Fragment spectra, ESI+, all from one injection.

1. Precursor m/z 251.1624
81.0701 (45) "C6H9+"; 85.0650 (35) "C5H9O+"; 93.0700 (76) "C7H9+"; 95.0492 (40) "C6H7O+"
95.0856 (49) "C7H11+"; 99.0441 (46) "C5H7O2+"; 105.0699 (31) "C8H9+"; 107.0856 (43) "C8H11+"
109.0649 (41) "C7H9O+"; 111.0805 (37) "C7H11O+"; 123.0805 (55); 125.0961 (31)
133.1013 (61) "C10H13+"; 147.1168 (36) "C11H15+"; 149.0963 (32) "C10H13O+"; 151.1118 (42) "C10H15O+"
165.1275 (31) "C11H17O+"; 169.1224 (67) "C10H17O2+"; 229.0748 (52); 233.1537 (50) "C15H21O2+"
247.0854 (71); 251.1631 (100) "precursor"
Annotation?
C15H23O3+; most likely C15H22O3 as [M+H]+. No structure assigned. (p = 0.92). RT 2.8 min.
Possible structures for C15H22O3 [M+H]+ (probability): 2-cis,4-trans-xanthoxin, CC(C=CC12OC1(C)CC(O)CC2(C)C)=CC=O, p=0.20; none of these, p=0.80

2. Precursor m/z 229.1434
57.0340 (9) "C3H5O+"; 67.0546 (45) "C5H7+"; 81.0701 (24) "C6H9+"; 91.0543 (11) "C7H7+"
95.0856 (9) "C7H11+"; 105.0700 (13) "C8H9+"; 107.0856 (7) "C8H11+"; 109.1012 (70) "C8H13+"
110.1046 (7); 119.0856 (17) "C9H11+"; 121.1012 (12); 123.1168 (16) "C9H15+"
147.1169 (78) "C11H15+"; 148.1202 (10); 155.1067 (10); 157.1013 (13) "C12H13+"
165.1275 (36) "C11H17O+"; 173.1173 (17); 175.1118 (17) "C12H15O+"; 193.1223 (8) "C12H17O2+"
195.1380 (8); 229.1436 (100) "precursor"
What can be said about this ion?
C12H20O4, [M+H]+: FA 12:2;O2 or an isomer (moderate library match). RT 2.8 min.

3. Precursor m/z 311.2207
71.0495 (32) "C4H7O+"; 85.0650 (23) "C5H9O+"; 93.0700 (22) "C7H9+"; 95.0856 (23) "C7H11+"
99.0441 (23) "C5H7O2+"; 99.0805 (24) "C6H11O+"; 105.0700 (32) "C8H9+"; 107.0856 (62) "C8H11+"
109.1013 (28) "C8H13+"; 123.0805 (36); 125.0962 (100); 127.1118 (51) "C8H15O+"
133.1012 (23) "C10H13+"; 155.1068 (39) "C9H15O2+"; 165.1276 (19) "C11H17O+"; 169.1224 (23) "C10H17O2+"
175.1482 (41) "C13H19+"; 189.1275 (32); 193.1588 (64) "C13H21O+"; 211.1693 (49) "C13H23O2+"
275.2000 (30) "C18H27O2+"; 293.2102 (31) "C18H29O3+"
Which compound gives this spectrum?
The ion is C18H31O4+. (p = 1.00). RT 2.8 min.

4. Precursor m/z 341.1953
71.0495 (62) "C4H7O+"; 81.0700 (55) "C6H9+"; 93.0699 (63) "C7H9+"; 95.0856 (70) "C7H11+"
99.0441 (66) "C5H7O2+"; 107.0856 (83) "C8H11+"; 109.0649 (74) "C7H9O+"; 109.1013 (50) "C8H13+"
111.0805 (54) "C7H11O+"; 121.1012 (51); 123.0805 (65); 125.0961 (94)
127.0755 (50) "C7H11O2+"; 127.1117 (89) "C8H15O+"; 135.0805 (87) "C9H11O+"; 149.0963 (56) "C10H13O+"
153.0911 (100) "C9H13O2+"; 155.1067 (93) "C9H15O2+"; 163.1118 (54) "C11H15O+"; 167.1066 (47) "C10H15O2+"
287.1640 (57) "C18H23O3+"; 305.1742 (77) "C18H25O4+"
Identity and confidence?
The ion is C18H29O6+. (p = 0.94). RT 2.8 min.

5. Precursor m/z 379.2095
81.0701 (15) "C6H9+"; 83.0858 (10) "C6H11+"; 93.0700 (16) "C7H9+"; 95.0856 (20) "C7H11+"
99.0442 (12) "C5H7O2+"; 99.0805 (9) "C6H11O+"; 107.0856 (18) "C8H11+"; 109.0648 (11) "C7H9O+"
109.1012 (11) "C8H13+"; 119.0856 (11) "C9H11+"; 121.1012 (10); 123.0805 (12)
125.0962 (24); 127.1118 (12) "C8H15O+"; 133.1013 (10) "C10H13+"; 135.0806 (13) "C9H11O+"
141.0910 (11) "C8H13O2+"; 149.0962 (11) "C10H13O+"; 153.0912 (13) "C9H13O2+"; 155.1067 (15) "C9H15O2+"
209.1171 (12) "C12H17O3+"; 379.2105 (100) "precursor"
What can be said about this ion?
The ion is C19H32NaO6+. This ion alone may not settle the call. (p = 0.94). RT 2.8 min.

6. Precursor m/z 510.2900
81.0703 (33) "C6H9+"; 83.0857 (28) "C6H11+"; 93.0699 (28) "C7H9+"; 95.0493 (29) "C6H7O+"
95.0856 (34) "C7H11+"; 97.1013 (38) "C7H13+"; 99.0442 (30) "C5H7O2+"; 107.0858 (36) "C8H11+"
109.0650 (30) "C7H9O+"; 109.1012 (30) "C8H13+"; 121.1014 (44); 123.0806 (26)
125.0962 (100); 135.0806 (32) "C9H11O+"; 149.0963 (37) "C10H13O+"; 153.0909 (31) "C9H13O2+"
167.1071 (30) "C10H15O2+"; 189.1123 (62) "C9H17O4+"; 227.1278 (82) "C12H19O4+"; 245.1380 (55) "C12H21O5+"
305.1587 (27) "C14H25O7+"; 475.2526 (55) "C23H39O10+"
Annotation?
C23H44NO11+; most likely C23H40O11 as [M+NH4]+. No structure assigned. (p = 0.97). RT 2.8 min.

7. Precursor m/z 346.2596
67.0546 (44) "C5H7+"; 69.0702 (23) "C5H9+"; 81.0701 (54) "C6H9+"; 83.0857 (22) "C6H11+"
93.0699 (33) "C7H9+"; 95.0856 (36) "C7H11+"; 107.0856 (55) "C8H11+"; 109.1012 (54) "C8H13+"
119.0856 (23) "C9H11+"; 123.0805 (23); 125.0961 (35); 131.0856 (23) "C10H11+"
133.1012 (35) "C10H13+"; 149.0962 (31) "C10H13O+"; 149.1326 (34) "C11H17+"; 155.1067 (63) "C9H15O2+"
159.1169 (22) "C12H15+"; 173.1175 (100) "C9H17O3+"; 189.1122 (24) "C9H17O4+"; 195.1380 (63)
213.1483 (26) "C12H21O3+"; 275.2003 (81) "C18H27O2+"
Identity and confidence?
C18H36NO5+; most likely C18H32O5 as [M+NH4]+. No structure assigned. (p = 0.99). RT 2.8 min.

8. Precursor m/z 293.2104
67.0546 (30) "C5H7+"; 69.0703 (23) "C5H9+"; 79.0545 (23) "C6H7+"; 81.0701 (53) "C6H9+"
93.0700 (29) "C7H9+"; 95.0856 (35) "C7H11+"; 97.0649 (22) "C6H9O+"; 105.0700 (31) "C8H9+"
107.0856 (66) "C8H11+"; 109.0649 (20) "C7H9O+"; 109.1013 (23) "C8H13+"; 119.0856 (31) "C9H11+"
121.1012 (22); 125.0962 (20); 133.1013 (39) "C10H13+"; 145.1013 (21) "C11H13+"
147.1169 (30) "C11H15+"; 149.0963 (29) "C10H13O+"; 257.1899 (20) "C18H25O+"; 275.2003 (100) "C18H27O2+"
276.2036 (23); 293.2108 (23) "precursor"
Best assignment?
The ion is C18H29O3+. Likely class: Fatty Acyls. (p = 1.00). RT 2.8 min.

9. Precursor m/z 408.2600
83.0858 (64) "C6H11+"; 93.0700 (31) "C7H9+"; 95.0493 (29) "C6H7O+"; 95.0856 (29) "C7H11+"
97.1013 (36) "C7H13+"; 99.0441 (32) "C5H7O2+"; 107.0856 (49) "C8H11+"; 109.0649 (30) "C7H9O+"
111.0806 (48) "C7H11O+"; 123.0806 (28); 125.0962 (89); 131.0856 (30) "C10H11+"
149.0962 (44) "C10H13O+"; 153.0912 (28) "C9H13O2+"; 175.0967 (28) "C8H15O4+"; 189.1123 (44) "C9H17O4+"
227.1275 (27); 245.1379 (68) "C12H21O5+"; 355.2130 (27) "C19H31O6+"; 367.1797 (53)
373.2236 (100) "C19H33O7+"; 374.2262 (29)
Which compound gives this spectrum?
C19H38NO8+; most likely C19H34O8 as [M+NH4]+. No structure assigned. (p = 0.95). RT 2.8 min.

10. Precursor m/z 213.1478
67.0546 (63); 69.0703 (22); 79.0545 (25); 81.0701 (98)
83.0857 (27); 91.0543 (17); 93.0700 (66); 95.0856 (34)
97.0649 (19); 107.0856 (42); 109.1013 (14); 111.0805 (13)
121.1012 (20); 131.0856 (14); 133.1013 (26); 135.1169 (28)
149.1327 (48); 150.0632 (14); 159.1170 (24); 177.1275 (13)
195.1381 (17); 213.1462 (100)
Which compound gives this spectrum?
Unknown. RT 2.8 min.

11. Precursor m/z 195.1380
55.0548 (13) "C4H7+"; 67.0546 (63) "C5H7+"; 69.0703 (20) "C5H9+"; 79.0545 (32) "C6H7+"
81.0701 (100) "C6H9+"; 83.0493 (12) "C5H7O+"; 83.0857 (20) "C6H11+"; 91.0543 (26) "C7H7+"
93.0700 (73) "C7H9+"; 95.0856 (39) "C7H11+"; 97.0649 (15) "C6H9O+"; 107.0856 (38) "C8H11+"
117.0700 (15) "C9H9+"; 121.1013 (18); 131.0857 (19) "C10H11+"; 133.1013 (38) "C10H13+"
135.1169 (54) "C10H15+"; 136.1203 (23); 149.1326 (33) "C11H17+"; 159.1170 (28) "C12H15+"
177.1275 (20) "C12H17O+"; 195.1379 (37) "precursor"
Best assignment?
The ion is C12H19O2+. (p = 1.00). RT 2.8 min.

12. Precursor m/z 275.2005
67.0546 (10) "C5H7+"; 69.0703 (17) "C5H9+"; 79.0545 (9) "C6H7+"; 81.0701 (16) "C6H9+"
91.0543 (18) "C7H7+"; 93.0700 (12) "C7H9+"; 95.0856 (13) "C7H11+"; 105.0700 (29) "C8H9+"
107.0856 (15) "C8H11+"; 109.1013 (9) "C8H13+"; 115.0754 (8) "C6H11O2+"; 119.0856 (29) "C9H11+"
121.1012 (10); 125.0962 (10); 131.0856 (10) "C10H11+"; 133.1013 (40) "C10H13+"
145.1012 (17) "C11H13+"; 147.1169 (23) "C11H15+"; 159.1171 (11) "C12H15+"; 189.1120 (12)
257.1910 (10) "C18H25O+"; 275.2003 (100) "precursor"
What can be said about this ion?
The ion is C18H27O2+. Likely class: Fatty Acyls. (p = 1.00). RT 2.8 min.

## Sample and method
Organism: Homo sapiens
Mass spectrometer: Q Exactive
Study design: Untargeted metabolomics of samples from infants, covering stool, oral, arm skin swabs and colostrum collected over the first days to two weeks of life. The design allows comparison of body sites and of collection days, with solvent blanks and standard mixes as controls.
Sample: extract: ethanol-water (9:1); method: C18 reverse phase, positive ESI, Q Exactive; material: arm skin swab
